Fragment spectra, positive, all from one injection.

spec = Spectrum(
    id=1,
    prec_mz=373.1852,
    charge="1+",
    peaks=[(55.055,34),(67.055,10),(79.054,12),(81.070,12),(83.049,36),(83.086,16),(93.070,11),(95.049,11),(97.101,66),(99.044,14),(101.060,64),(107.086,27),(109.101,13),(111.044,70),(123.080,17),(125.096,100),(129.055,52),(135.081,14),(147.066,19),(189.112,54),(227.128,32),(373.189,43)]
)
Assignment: Best ion formula, uncertain: C18H29O8+. Another ion of the same compound would help confirm this. tR 3.9 min.
Peak assignments: 55.055 = C4H7+; 67.055 = C5H7+; 79.054 = C6H7+; 81.070 = C6H9+; 83.049 = C5H7O+; 83.086 = C6H11+; 93.070 = C7H9+; 95.049 = C6H7O+; 97.101 = C7H13+; 99.044 = C5H7O2+; 101.060 = C5H9O2+; 107.086 = C8H11+; 109.101 = C8H13+; 111.044 = C6H7O2+; 123.080 = C8H11O+; 125.096 = C8H13O+; 129.055 = C6H9O3+; 135.081 = C9H11O+; 147.066 = C6H11O4+; 189.112 = C9H17O4+; 227.128 = C12H19O4+; 373.189 = precursor

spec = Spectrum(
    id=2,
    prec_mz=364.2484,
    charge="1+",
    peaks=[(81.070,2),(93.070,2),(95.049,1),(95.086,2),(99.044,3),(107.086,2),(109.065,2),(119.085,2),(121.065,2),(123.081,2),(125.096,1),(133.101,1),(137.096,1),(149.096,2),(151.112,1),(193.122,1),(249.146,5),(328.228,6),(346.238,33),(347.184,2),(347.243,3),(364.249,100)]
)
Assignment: Ion formula C21H34NO4+; adduct and structure open. tR 3.9 min.
Peak assignments: 81.070 = C6H9+; 93.070 = C7H9+; 95.049 = C6H7O+; 95.086 = C7H11+; 99.044 = C5H7O2+; 107.086 = C8H11+; 109.065 = C7H9O+; 119.085 = C9H11+; 121.065 = C8H9O+; 123.081 = C8H11O+; 125.096 = C8H13O+; 133.101 = C10H13+; 137.096 = C9H13O+; 149.096 = C10H13O+; 151.112 = C10H15O+; 193.122 = C12H17O2+; 328.228 = C21H30NO2+; 346.238 = C21H32NO3+; 364.249 = precursor

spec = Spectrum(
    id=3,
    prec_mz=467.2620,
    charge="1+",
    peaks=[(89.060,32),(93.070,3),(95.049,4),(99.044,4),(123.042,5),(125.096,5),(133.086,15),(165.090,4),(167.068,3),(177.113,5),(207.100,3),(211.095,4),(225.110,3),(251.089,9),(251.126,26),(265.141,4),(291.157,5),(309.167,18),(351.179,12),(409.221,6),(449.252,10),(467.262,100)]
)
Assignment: Ion C23H40NaO8+, likely [M+Na]+ of C23H40O8; structure open. tR 3.8 min.
Peak assignments: 89.060 = C4H9O2+; 93.070 = C7H9+; 95.049 = C6H7O+; 99.044 = C5H7O2+; 123.042 = C5H8NaO2+; 125.096 = C8H13O+; 133.086 = C6H13O3+; 165.090 = C10H13O2+; 167.068 = C7H12NaO3+; 177.113 = C8H17O4+; 207.100 = C10H16NaO3+; 211.095 = C9H16NaO4+; 225.110 = C10H18NaO4+; 251.089 = C11H16NaO5+; 251.126 = C12H20NaO4+; 265.141 = C13H22NaO4+; 291.157 = C15H24NaO4+; 309.167 = C15H26NaO5+; 351.179 = C17H28NaO6+; 449.252 = C23H38NaO7+; 467.262 = precursor

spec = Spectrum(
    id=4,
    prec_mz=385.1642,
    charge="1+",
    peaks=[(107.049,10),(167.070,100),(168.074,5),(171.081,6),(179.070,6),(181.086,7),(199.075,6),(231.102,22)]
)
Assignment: Ion formula C22H25O6+; adduct and structure open. tR 2.2 min.
Peak assignments: 107.049 = C7H7O+; 167.070 = C9H11O3+; 171.081 = C12H11O+; 179.070 = C10H11O3+; 181.086 = C10H13O3+; 199.075 = C13H11O2+; 231.102 = C14H15O3+

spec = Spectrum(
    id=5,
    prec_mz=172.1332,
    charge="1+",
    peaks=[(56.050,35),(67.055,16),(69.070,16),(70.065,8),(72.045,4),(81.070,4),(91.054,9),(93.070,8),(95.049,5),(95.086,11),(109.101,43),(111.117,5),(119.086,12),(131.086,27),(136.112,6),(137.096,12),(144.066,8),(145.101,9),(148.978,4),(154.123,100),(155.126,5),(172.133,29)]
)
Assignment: Ion C9H18NO2+, likely [M+H]+ of C9H17NO2; structure open. tR 2.5 min.
Peak assignments: 56.050 = C3H6N+; 67.055 = C5H7+; 69.070 = C5H9+; 70.065 = C4H8N+; 81.070 = C6H9+; 91.054 = C7H7+; 93.070 = C7H9+; 95.049 = C6H7O+; 95.086 = C7H11+; 109.101 = C8H13+; 111.117 = C8H15+; 119.086 = C9H11+; 136.112 = C9H14N+; 137.096 = C9H13O+; 154.123 = C9H16NO+; 172.133 = precursor

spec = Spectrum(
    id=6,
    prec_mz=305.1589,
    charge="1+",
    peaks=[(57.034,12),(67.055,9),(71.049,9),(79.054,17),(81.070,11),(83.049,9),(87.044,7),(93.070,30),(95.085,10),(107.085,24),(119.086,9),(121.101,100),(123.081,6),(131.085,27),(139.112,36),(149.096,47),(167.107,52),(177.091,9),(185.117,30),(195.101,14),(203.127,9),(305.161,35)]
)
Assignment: Ion C14H25O7+, likely [M+H]+ of C14H24O7; structure open. tR 2.7 min.
Peak assignments: 57.034 = C3H5O+; 67.055 = C5H7+; 71.049 = C4H7O+; 79.054 = C6H7+; 81.070 = C6H9+; 83.049 = C5H7O+; 87.044 = C4H7O2+; 93.070 = C7H9+; 95.085 = C7H11+; 107.085 = C8H11+; 119.086 = C9H11+; 121.101 = C9H13+; 123.081 = C8H11O+; 131.085 = C10H11+; 139.112 = C9H15O+; 149.096 = C10H13O+; 167.107 = C10H15O2+; 177.091 = C11H13O2+; 185.117 = C10H17O3+; 195.101 = C11H15O3+; 203.127 = C10H19O4+; 305.161 = precursor

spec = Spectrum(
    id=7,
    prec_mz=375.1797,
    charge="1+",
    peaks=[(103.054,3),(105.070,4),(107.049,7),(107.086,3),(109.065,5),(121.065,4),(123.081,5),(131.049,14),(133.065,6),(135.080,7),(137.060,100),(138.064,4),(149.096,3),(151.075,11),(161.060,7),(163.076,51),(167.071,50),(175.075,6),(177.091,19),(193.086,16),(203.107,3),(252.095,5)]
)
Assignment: Ion formula C21H27O6+; adduct and structure open. tR 3.0 min.
Chance of each structure: 0.18 COc1cc(CC(CO)C(CO)Cc2cc(OC)c(O)c(OC)c2)ccc1O as [M+H-H2O]+; 0.04 COc1cc(CC2COCC2Cc2cc(OC)c(O)c(OC)c2)ccc1O as [M+H]+ (in silico); 0.78 not listed
Peak assignments: 107.049 = C7H7O+; 109.065 = C7H9O+; 123.081 = C8H11O+; 131.049 = C9H7O+; 133.065 = C9H9O+; 135.080 = C9H11O+; 137.060 = C8H9O2+; 151.075 = C9H11O2+; 161.060 = C10H9O2+; 163.076 = C10H11O2+; 167.071 = C9H11O3+; 175.075 = C11H11O2+; 177.091 = C11H13O2+; 193.086 = C11H13O3+

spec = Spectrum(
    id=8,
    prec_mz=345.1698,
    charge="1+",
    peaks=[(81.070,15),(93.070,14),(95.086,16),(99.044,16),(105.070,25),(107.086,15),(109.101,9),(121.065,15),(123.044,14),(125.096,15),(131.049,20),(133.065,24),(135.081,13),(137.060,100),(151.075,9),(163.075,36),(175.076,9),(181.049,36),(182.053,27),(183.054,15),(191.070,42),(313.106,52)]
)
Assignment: Ion C20H25O5+, likely [M+H]+ of C20H24O5; structure open. tR 3.1 min.
Chance of each structure for C20H26O6 [M+H-H2O]+: 0.12 Secoisolariciresinol, COc1cc(CC(CO)C(CO)Cc2ccc(O)c(OC)c2)ccc1O; 0.88 not listed
Peak assignments: 81.070 = C6H9+; 93.070 = C7H9+; 95.086 = C7H11+; 99.044 = C5H7O2+; 105.070 = C8H9+; 107.086 = C8H11+; 109.101 = C8H13+; 121.065 = C8H9O+; 123.044 = C7H7O2+; 125.096 = C8H13O+; 131.049 = C9H7O+; 133.065 = C9H9O+; 135.081 = C9H11O+; 137.060 = C8H9O2+; 151.075 = C9H11O2+; 163.075 = C10H11O2+; 175.076 = C11H11O2+; 181.049 = C9H9O4+; 191.070 = C11H11O3+

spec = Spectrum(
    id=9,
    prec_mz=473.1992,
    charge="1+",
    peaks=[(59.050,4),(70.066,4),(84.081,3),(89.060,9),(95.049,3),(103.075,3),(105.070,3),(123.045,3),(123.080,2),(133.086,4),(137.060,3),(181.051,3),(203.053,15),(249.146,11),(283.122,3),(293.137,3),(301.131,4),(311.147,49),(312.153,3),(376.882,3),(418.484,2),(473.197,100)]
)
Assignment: Ion C20H34NaO11+, likely [M+Na]+ of C20H34O11; structure open. tR 3.0 min.
Peak assignments: 59.050 = C3H7O+; 89.060 = C4H9O2+; 95.049 = C6H7O+; 103.075 = C5H11O2+; 105.070 = C8H9+; 123.045 = C7H7O2+; 123.080 = C8H11O+; 133.086 = C6H13O3+; 137.060 = C8H9O2+; 203.053 = C6H12NaO6+; 249.146 = C13H22NaO3+; 293.137 = C14H22NaO5+; 311.147 = C14H24NaO6+; 473.197 = precursor

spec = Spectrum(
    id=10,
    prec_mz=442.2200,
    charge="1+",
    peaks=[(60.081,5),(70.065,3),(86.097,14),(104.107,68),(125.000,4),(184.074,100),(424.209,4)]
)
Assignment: Ion C18H37NO9P+, likely [M+H]+ of C18H36NO9P; structure open. Likely class: Glycerophospholipids. tR 3.1 min.
Peak assignments: 60.081 = C3H10N+; 86.097 = C5H12N+; 104.107 = C5H14NO+; 125.000 = C2H6O4P+; 184.074 = C5H15NO4P+

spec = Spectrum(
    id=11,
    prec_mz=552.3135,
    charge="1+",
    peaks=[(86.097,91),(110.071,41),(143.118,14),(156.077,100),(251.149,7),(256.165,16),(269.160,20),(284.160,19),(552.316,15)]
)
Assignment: Ion formula C25H42N7O7+; adduct and structure open. tR 2.9 min.
Peak assignments: 86.097 = C5H12N+; 110.071 = C5H8N3+; 143.118 = C7H15N2O+; 156.077 = C6H10N3O2+; 256.165 = C12H22N3O3+; 552.316 = precursor

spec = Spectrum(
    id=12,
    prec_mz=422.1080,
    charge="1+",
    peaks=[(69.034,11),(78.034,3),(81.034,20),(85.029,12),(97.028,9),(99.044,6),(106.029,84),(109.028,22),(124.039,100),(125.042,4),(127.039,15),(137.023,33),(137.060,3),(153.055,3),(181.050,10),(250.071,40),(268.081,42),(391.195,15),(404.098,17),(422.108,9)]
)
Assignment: Ion formula C19H20NO10+; adduct and structure open. tR 2.6 min.
Peak assignments: 69.034 = C4H5O+; 81.034 = C5H5O+; 85.029 = C4H5O2+; 97.028 = C5H5O2+; 99.044 = C5H7O2+; 106.029 = C6H4NO+; 109.028 = C6H5O2+; 124.039 = C6H6NO2+; 127.039 = C6H7O3+; 137.023 = C7H5O3+; 181.050 = C9H9O4+; 250.071 = C12H12NO5+; 268.081 = C12H14NO6+; 404.098 = C19H18NO9+; 422.108 = precursor

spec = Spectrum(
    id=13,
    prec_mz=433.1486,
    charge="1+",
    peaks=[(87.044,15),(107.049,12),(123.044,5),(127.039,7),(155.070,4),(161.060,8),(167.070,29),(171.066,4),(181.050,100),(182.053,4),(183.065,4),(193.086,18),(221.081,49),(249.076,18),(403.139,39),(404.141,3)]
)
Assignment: Ion formula C22H25O9+; adduct and structure open. tR 2.3 min.
Peak assignments: 87.044 = C4H7O2+; 107.049 = C7H7O+; 123.044 = C7H7O2+; 127.039 = C6H7O3+; 155.070 = C8H11O3+; 161.060 = C10H9O2+; 167.070 = C9H11O3+; 181.050 = C9H9O4+; 193.086 = C11H13O3+; 221.081 = C12H13O4+; 249.076 = C13H13O5+; 403.139 = C21H23O8+

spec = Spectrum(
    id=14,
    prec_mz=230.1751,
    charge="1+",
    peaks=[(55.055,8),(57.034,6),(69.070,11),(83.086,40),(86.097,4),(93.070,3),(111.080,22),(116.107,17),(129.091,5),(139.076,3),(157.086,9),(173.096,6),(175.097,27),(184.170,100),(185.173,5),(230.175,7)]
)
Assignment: Ion C12H24NO3+, likely [M+H]+ of C12H23NO3; structure open. tR 2.5 min.
Peak assignments: 55.055 = C4H7+; 57.034 = C3H5O+; 69.070 = C5H9+; 83.086 = C6H11+; 111.080 = C7H11O+; 116.107 = C6H14NO+; 129.091 = C7H13O2+; 157.086 = C8H13O3+; 184.170 = C11H22NO+; 230.175 = precursor

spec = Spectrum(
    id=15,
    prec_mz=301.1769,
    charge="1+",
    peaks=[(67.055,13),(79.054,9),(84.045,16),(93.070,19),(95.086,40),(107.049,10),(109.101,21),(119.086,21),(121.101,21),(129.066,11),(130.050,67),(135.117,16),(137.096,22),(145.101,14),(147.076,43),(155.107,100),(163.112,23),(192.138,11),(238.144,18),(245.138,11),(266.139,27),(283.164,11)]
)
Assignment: Ion C14H25N2O5+, likely [M+H]+ of C14H24N2O5; structure open. tR 3.2 min.
Peak assignments: 67.055 = C5H7+; 79.054 = C6H7+; 84.045 = C4H6NO+; 93.070 = C7H9+; 95.086 = C7H11+; 107.049 = C7H7O+; 109.101 = C8H13+; 119.086 = C9H11+; 121.101 = C9H13+; 129.066 = C5H9N2O2+; 130.050 = C5H8NO3+; 135.117 = C10H15+; 137.096 = C9H13O+; 145.101 = C11H13+; 147.076 = C5H11N2O3+; 155.107 = C9H15O2+; 163.112 = C11H15O+; 192.138 = C12H18NO+; 238.144 = C13H20NO3+; 245.138 = C12H21O5+; 266.139 = C14H20NO4+

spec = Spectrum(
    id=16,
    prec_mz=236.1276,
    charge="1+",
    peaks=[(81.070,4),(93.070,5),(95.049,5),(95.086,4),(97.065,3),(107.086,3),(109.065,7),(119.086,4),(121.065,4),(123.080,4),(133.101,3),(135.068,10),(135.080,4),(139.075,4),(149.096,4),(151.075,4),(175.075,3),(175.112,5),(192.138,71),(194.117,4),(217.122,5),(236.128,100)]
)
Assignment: Ion formula C13H18NO3+; adduct and structure open. tR 3.1 min.
Peak assignments: 81.070 = C6H9+; 93.070 = C7H9+; 95.049 = C6H7O+; 95.086 = C7H11+; 97.065 = C6H9O+; 107.086 = C8H11+; 109.065 = C7H9O+; 119.086 = C9H11+; 121.065 = C8H9O+; 123.080 = C8H11O+; 133.101 = C10H13+; 135.068 = C8H9NO+•; 135.080 = C9H11O+; 139.075 = C8H11O2+; 149.096 = C10H13O+; 151.075 = C9H11O2+; 175.075 = C11H11O2+; 175.112 = C12H15O+; 192.138 = C12H18NO+; 194.117 = C11H16NO2+; 236.128 = precursor

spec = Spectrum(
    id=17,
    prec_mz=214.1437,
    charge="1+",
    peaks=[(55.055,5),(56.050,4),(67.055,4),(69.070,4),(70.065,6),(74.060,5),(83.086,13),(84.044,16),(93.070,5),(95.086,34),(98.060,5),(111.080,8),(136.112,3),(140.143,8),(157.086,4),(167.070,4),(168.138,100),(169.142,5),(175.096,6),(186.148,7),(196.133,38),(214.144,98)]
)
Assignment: Ion formula C11H20NO3+; adduct and structure open. tR 2.5 min.
Peak assignments: 55.055 = C4H7+; 56.050 = C3H6N+; 67.055 = C5H7+; 69.070 = C5H9+; 70.065 = C4H8N+; 74.060 = C3H8NO+; 83.086 = C6H11+; 84.044 = C4H6NO+; 93.070 = C7H9+; 95.086 = C7H11+; 98.060 = C5H8NO+; 111.080 = C7H11O+; 140.143 = C9H18N+; 168.138 = C10H18NO+; 186.148 = C10H20NO2+; 196.133 = C11H18NO2+; 214.144 = precursor

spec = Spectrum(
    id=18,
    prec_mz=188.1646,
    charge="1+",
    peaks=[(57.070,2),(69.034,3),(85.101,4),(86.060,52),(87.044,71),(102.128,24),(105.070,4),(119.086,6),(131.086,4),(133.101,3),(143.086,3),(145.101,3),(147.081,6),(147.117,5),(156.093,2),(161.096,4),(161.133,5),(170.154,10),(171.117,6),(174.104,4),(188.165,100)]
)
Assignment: Ion C10H22NO2+, likely [M+H]+ of C10H21NO2; structure open. tR 2.4 min.
Chance of each structure for C10H21NO2 [M+H]+: 0.47 4-(hexylamino)butanoic acid, CCCCCCNCCCC(=O)O; 0.53 not listed
Peak assignments: 69.034 = C4H5O+; 85.101 = C6H13+; 86.060 = C4H8NO+; 87.044 = C4H7O2+; 102.128 = C6H16N+; 170.154 = C10H20NO+; 188.165 = precursor

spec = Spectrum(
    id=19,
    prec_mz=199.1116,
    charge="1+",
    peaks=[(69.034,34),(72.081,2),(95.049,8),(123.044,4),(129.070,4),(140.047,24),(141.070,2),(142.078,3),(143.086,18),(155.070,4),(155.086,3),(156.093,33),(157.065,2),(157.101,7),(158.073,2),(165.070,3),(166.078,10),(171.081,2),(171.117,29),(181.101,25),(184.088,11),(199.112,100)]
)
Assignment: Ion formula C14H15O+; adduct and structure open. tR 2.6 min.
Peak assignments: 69.034 = C4H5O+; 95.049 = C6H7O+; 129.070 = C10H9+; 141.070 = C11H9+; 143.086 = C11H11+; 155.086 = C12H11+; 156.093 = C12H12+•; 157.065 = C11H9O+; 157.101 = C12H13+; 165.070 = C13H9+; 166.078 = C13H10+•; 171.081 = C12H11O+; 171.117 = C13H15+; 181.101 = C14H13+; 184.088 = C13H12O+•; 199.112 = precursor

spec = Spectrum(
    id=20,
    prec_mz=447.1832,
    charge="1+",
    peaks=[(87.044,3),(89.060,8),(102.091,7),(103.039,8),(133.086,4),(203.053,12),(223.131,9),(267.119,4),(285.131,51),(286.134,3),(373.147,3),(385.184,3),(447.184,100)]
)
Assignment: Ion C18H32NaO11+, likely [M+Na]+ of C18H32O11; structure open. tR 2.6 min.
Peak assignments: 87.044 = C4H7O2+; 89.060 = C4H9O2+; 103.039 = C4H7O3+; 133.086 = C6H13O3+; 203.053 = C6H12NaO6+; 223.131 = C11H20NaO3+; 285.131 = C12H22NaO6+; 373.147 = C15H26NaO9+; 385.184 = C17H30NaO8+; 447.184 = precursor

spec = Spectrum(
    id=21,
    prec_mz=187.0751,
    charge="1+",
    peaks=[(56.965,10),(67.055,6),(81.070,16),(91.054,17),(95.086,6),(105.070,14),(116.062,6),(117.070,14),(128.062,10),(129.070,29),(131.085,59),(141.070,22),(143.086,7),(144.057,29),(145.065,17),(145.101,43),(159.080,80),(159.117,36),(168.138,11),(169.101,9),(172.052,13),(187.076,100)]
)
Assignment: Ion formula C12H11O2+; adduct and structure open. tR 2.8 min.
Peak assignments: 67.055 = C5H7+; 91.054 = C7H7+; 105.070 = C8H9+; 117.070 = C9H9+; 128.062 = C10H8+•; 129.070 = C10H9+; 131.085 = C10H11+; 141.070 = C11H9+; 143.086 = C11H11+; 144.057 = C10H8O+•; 145.065 = C10H9O+; 159.080 = C11H11O+; 172.052 = C11H8O2+•; 187.076 = precursor

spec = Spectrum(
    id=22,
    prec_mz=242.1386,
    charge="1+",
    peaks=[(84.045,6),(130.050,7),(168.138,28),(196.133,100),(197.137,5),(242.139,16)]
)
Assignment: Ion C12H20NO4+, likely [M+H]+ of C12H19NO4; structure open. tR 3.4 min.
Peak assignments: 84.045 = C4H6NO+; 130.050 = C5H8NO3+; 168.138 = C10H18NO+; 196.133 = C11H18NO2+; 242.139 = precursor

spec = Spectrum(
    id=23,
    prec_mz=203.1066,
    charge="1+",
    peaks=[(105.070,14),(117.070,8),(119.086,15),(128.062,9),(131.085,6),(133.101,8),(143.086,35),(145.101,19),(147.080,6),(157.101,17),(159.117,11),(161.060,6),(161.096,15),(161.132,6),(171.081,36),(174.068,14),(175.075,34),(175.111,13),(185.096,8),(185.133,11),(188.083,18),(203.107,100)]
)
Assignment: Ion formula C13H15O2+; adduct and structure open. tR 3.1 min.
Peak assignments: 105.070 = C8H9+; 117.070 = C9H9+; 119.086 = C9H11+; 128.062 = C10H8+•; 131.085 = C10H11+; 133.101 = C10H13+; 143.086 = C11H11+; 145.101 = C11H13+; 147.080 = C10H11O+; 157.101 = C12H13+; 159.117 = C12H15+; 161.060 = C10H9O2+; 161.096 = C11H13O+; 171.081 = C12H11O+; 174.068 = C11H10O2+•; 175.075 = C11H11O2+; 175.111 = C12H15O+; 185.096 = C13H13O+; 188.083 = C12H12O2+•; 203.107 = precursor

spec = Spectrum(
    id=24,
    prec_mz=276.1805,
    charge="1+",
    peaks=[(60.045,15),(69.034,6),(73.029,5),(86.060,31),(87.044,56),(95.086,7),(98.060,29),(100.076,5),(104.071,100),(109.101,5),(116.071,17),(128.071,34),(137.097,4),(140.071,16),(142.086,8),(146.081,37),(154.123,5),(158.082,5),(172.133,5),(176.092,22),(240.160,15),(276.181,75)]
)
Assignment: Ion formula C13H26NO5+; adduct and structure open. tR 2.3 min.
Peak assignments: 60.045 = C2H6NO+; 69.034 = C4H5O+; 73.029 = C3H5O2+; 86.060 = C4H8NO+; 87.044 = C4H7O2+; 95.086 = C7H11+; 98.060 = C5H8NO+; 100.076 = C5H10NO+; 104.071 = C4H10NO2+; 109.101 = C8H13+; 116.071 = C5H10NO2+; 128.071 = C6H10NO2+; 140.071 = C7H10NO2+; 142.086 = C7H12NO2+; 146.081 = C6H12NO3+; 154.123 = C9H16NO+; 158.082 = C7H12NO3+; 172.133 = C9H18NO2+; 176.092 = C7H14NO4+; 240.160 = C13H22NO3+; 276.181 = precursor

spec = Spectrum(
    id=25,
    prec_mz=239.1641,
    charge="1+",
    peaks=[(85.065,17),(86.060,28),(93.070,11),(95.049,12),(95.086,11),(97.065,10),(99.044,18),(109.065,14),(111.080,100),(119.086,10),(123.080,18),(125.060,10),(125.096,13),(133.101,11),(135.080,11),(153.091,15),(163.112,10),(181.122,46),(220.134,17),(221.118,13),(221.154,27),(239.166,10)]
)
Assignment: Ion formula C14H23O3+; adduct and structure open. tR 2.7 min.
Peak assignments: 85.065 = C5H9O+; 93.070 = C7H9+; 95.049 = C6H7O+; 95.086 = C7H11+; 97.065 = C6H9O+; 99.044 = C5H7O2+; 109.065 = C7H9O+; 111.080 = C7H11O+; 119.086 = C9H11+; 123.080 = C8H11O+; 125.060 = C7H9O2+; 125.096 = C8H13O+; 133.101 = C10H13+; 135.080 = C9H11O+; 153.091 = C9H13O2+; 163.112 = C11H15O+; 181.122 = C11H17O2+; 221.154 = C14H21O2+; 239.166 = precursor

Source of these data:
Acquired on: Q Exactive
Sample: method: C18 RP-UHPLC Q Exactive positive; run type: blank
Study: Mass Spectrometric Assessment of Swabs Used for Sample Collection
Keywords: Swab, metabolomics, GNPS, feces
Accession: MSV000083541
